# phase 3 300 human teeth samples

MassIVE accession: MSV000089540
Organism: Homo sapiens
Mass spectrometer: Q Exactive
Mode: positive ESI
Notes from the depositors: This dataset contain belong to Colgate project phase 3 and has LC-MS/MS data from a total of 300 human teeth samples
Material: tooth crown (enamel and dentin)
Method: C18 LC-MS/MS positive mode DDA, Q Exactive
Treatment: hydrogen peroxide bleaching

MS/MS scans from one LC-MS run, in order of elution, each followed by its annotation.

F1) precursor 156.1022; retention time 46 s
70.0654 11 C4H8N+ (C4H6O2 lost)
82.0653 20 C5H8N+ (C3H6O2 lost)
86.0966 97 C5H12N+ (C3H2O2 lost)
96.0443 21 C5H6NO+ (C3H8O lost)
96.0809 9 C6H10N+ (C2H4O2 lost)
98.0604 12 C5H8NO+ (C3H6O lost)
110.0603 62 C6H8NO+ (C2H6O lost)
110.0968 53 C7H12N+ (CH2O2 lost)
112.0759 10 C6H10NO+ (C2H4O lost)
113.0710 26
113.1076 9
114.0552 14 C5H8NO2+ (C3H6 lost)
114.0918 12 C6H12NO+ (C2H2O lost)
127.1233 10
138.0553 56
138.0916 44 C8H12NO+ (H2O lost)
139.0868 9
156.1022 100 C8H14NO2+ precursor
-> Composition C8H14NO2+; not identified further.

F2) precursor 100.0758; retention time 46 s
55.0548 19 C4H7+ (CH3NO lost)
56.0502 4 C3H6N+ (C2H4O lost)
56.0525 1
56.9653 2
57.0704 16 C4H9+ (HNCO lost)
58.0292 2 C2H4NO+ (C3H6 lost)
58.0657 2 C3H8N+ (C2H2O lost)
69.0339 2 C4H5O+ (CH5N lost)
72.0447 2 C3H6NO+ (C2H4 lost)
72.0811 3 C4H10N+ (CO lost)
73.0399 3
79.0180 1
82.0654 5 C5H8N+ (H2O lost)
83.0494 36 C5H7O+ (NH3 lost)
83.0854 1
88.0046 1
97.0093 1
100.0758 100 C5H10NO+ precursor
-> Composition C5H10NO+; not identified further.

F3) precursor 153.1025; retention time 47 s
84.0809 13 C5H10N+ (C3H3NO lost)
86.0966 17 C5H12N+ (C3HNO lost)
89.0359 2
102.0237 2
110.0600 2 C6H8NO+ (C2H5N lost)
114.1078 2
122.0967 7
125.1080 3 C7H13N2+ (CO lost)
136.0761 7 C8H10NO+ (NH3 lost)
153.1025 100 C8H13N2O+ precursor
-> Composition C8H13N2O+; not identified further.

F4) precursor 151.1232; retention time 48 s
51.9158 1
68.9826 1
70.0655 3 C4H8N+ (C5H7N lost)
82.0139 2
93.0699 2 C7H9+ (C2H6N2 lost)
100.0243 1
108.0810 6 C7H10N+ (C2H5N lost)
110.0089 4
116.9239 1
117.0705 1
120.0440 2
123.0913 2
124.0760 3
128.0194 6
134.0604 3
134.0968 43 C9H12N+ (NH3 lost)
135.1000 2
151.1233 100 C9H15N2+ precursor
-> Composition C9H15N2+; not identified further.

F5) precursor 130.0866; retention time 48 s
55.0548 10 C4H7+ (C2H5NO2 lost)
61.0288 2
70.0655 100 C4H8N+ (C2H4O2 lost)
71.0497 2
85.0650 45 C5H9O+ (CH3NO lost)
98.0602 32 C5H8NO+ (CH4O lost)
130.0865 8 C6H12NO2+ precursor
-> Composition C6H12NO2+; not identified further.

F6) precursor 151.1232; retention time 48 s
58.0656 8 C3H8N+ (C6H7N lost)
70.0658 15 C4H8N+ (C5H7N lost)
82.0653 10 C5H8N+ (C4H7N lost)
84.0447 7
84.0810 57 C5H10N+ (C4H5N lost)
86.0966 100 C5H12N+ (C4H3N lost)
93.0697 11 C7H9+ (C2H6N2 lost)
97.0463 6
108.0811 12 C7H10N+ (C2H5N lost)
110.0602 7
111.0807 15
112.0761 13
122.0967 60 C8H12N+ (CH3N lost)
126.0554 12
126.0919 65
135.1002 18
136.0761 29
137.0602 8
-> Composition C9H15N2+; not identified further.

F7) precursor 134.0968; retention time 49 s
54.9839 1
91.0544 3 C7H7+ (C2H5N lost)
93.0701 4 C7H9+ (C2H3N lost)
106.0654 2 C7H8N+ (C2H4 lost)
106.9920 2
117.0701 12 C9H9+ (NH3 lost)
119.0729 2
132.0813 5
134.0968 100 C9H12N+ precursor
-> Composition C9H12N+; not identified further. May be an in-source fragment.

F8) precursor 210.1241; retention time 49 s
70.0655 56 C4H8N+ (C6H8N2O2 lost)
84.0810 42 C5H10N+ (C5H6N2O2 lost)
97.0762 17 C5H9N2+ (C5H7NO2 lost)
100.0759 14 C5H10NO+ (C5H6N2O lost)
105.0339 18 C7H5O+ (C3H11N3O lost)
127.0868 26 C6H11N2O+ (C4H5NO lost)
149.0601 61 C9H9O2+ (CH7N3 lost)
151.0871 71 C8H11N2O+ (C2H5NO lost)
163.1238 12
165.0665 20 C8H9N2O2+ (C2H7N lost)
165.1030 40 C9H13N2O+ (CH3NO lost)
166.0867 20 C9H12NO2+ (CH4N2 lost)
179.0820 44 C9H11N2O2+ (CH5N lost)
181.1340 40
192.1004 12
193.0977 84 C10H13N2O2+ (NH3 lost)
193.1341 54
210.1245 100 C10H16N3O2+ precursor
-> Composition C10H16N3O2+; not identified further.

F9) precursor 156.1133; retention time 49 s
69.0702 5 C5H9+ (C2H5N3O lost)
70.0655 8 C4H8N+ (C3H6N2O lost)
81.0337 4 C5H5O+ (C2H9N3 lost)
84.0810 6 C5H10N+ (C2H4N2O lost)
86.0967 100 C5H12N+ (C2H2N2O lost)
96.0445 8 C5H6NO+ (C2H8N2 lost)
96.0811 5 C6H10N+ (CH4N2O lost)
110.0603 9 C6H8NO+ (CH6N2 lost)
113.0713 11 C5H9N2O+ (C2H5N lost)
114.0557 4
114.0914 5 C6H12NO+ (CH2N2 lost)
128.1188 18 C6H14N3+ (CO lost)
137.1074 4
138.0555 26
138.0923 15
139.0586 5
139.0866 12 C7H11N2O+ (NH3 lost)
156.1135 56 C7H14N3O+ precursor
-> Composition C7H14N3O+; not identified further.

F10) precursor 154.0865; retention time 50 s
57.9234 5
70.0654 8 C4H8N+ (C4H4O2 lost)
84.0810 57 C5H10N+ (C3H2O2 lost)
86.0969 31
86.9795 5
96.0444 5 C5H6NO+ (C3H6O lost)
108.0805 9 C7H10N+ (CH2O2 lost)
109.0652 9 C7H9O+ (CH3NO lost)
110.0607 8 C6H8NO+ (C2H4O lost)
122.0966 10
126.0541 5
126.0919 70 C7H12NO+ (CO lost)
136.0756 26 C8H10NO+ (H2O lost)
137.0971 6
137.1075 7
138.0557 9 C7H8NO2+ (CH4 lost)
154.0866 100 C8H12NO2+ precursor
-> Composition C8H12NO2+; not identified further.

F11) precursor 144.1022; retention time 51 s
81.0574 5
86.0966 100 C5H12N+ (C2H2O2 lost)
88.1120 10 C5H14N+ (C2O2 lost)
100.0756 4 C5H10NO+ (C2H4O lost)
100.1122 10 C6H14N+ (CO2 lost)
-> Composition C7H14NO2+; not identified further.

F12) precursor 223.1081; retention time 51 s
70.0655 5
84.0806 3
102.0552 2
120.0812 100 C8H10N+ phenylalanine immonium
121.0845 4
149.0597 2 C9H9O2+ (*C(Cc1ccccc1)C(=O)O)
165.1027 3
166.0866 66 C9H12NO2+ (*NC(Cc1ccccc1)C(=O)O)
167.0912 3
177.1028 16 C10H13N2O+ (CH2O2 lost)
205.0973 3 C11H13N2O2+ (H2O lost)
205.1342 3
223.1079 4 C11H15N2O3+ precursor
-> Neutral formula C11H14N2O3 ([M+H]+); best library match Glycyl-L-phenylalanine, SMILES NCC(=O)NC(Cc1ccccc1)C(=O)O.
